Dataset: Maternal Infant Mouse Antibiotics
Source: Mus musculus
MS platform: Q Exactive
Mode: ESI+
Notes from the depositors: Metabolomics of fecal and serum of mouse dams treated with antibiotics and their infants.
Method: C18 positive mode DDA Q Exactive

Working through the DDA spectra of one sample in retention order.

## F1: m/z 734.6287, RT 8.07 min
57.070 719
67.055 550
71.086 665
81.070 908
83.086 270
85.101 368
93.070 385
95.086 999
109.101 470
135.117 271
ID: The ion is C43H85NNaO6+. Another ion of the same compound would help confirm this.

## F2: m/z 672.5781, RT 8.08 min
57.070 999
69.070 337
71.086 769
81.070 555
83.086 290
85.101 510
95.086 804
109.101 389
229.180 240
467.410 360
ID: Fragments: 95.086 C7H11+, 81.070 C6H9+, 71.086 C5H11+, 57.070 C4H9+. The ion is C39H78NO7+.

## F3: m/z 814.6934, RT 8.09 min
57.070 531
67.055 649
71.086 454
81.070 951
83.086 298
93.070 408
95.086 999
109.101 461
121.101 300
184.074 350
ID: Assigned ions: 109.101 C8H13+, 95.086 C7H11+, 81.070 C6H9+, 71.086 C5H11+, 67.055 C5H7+, 57.070 C4H9+. Precursor ion composition C51H92NO6+; no structure assigned.

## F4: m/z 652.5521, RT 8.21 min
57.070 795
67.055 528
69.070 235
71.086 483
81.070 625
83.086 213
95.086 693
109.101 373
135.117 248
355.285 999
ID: Assigned ions: 355.285 C21H39O4+, 95.086 C7H11+, 81.070 C6H9+, 57.070 C4H9+. Likely formula C39H70O6 ([M+NH4]+, ion C39H74NO6+). Likely class: Glycerolipids.
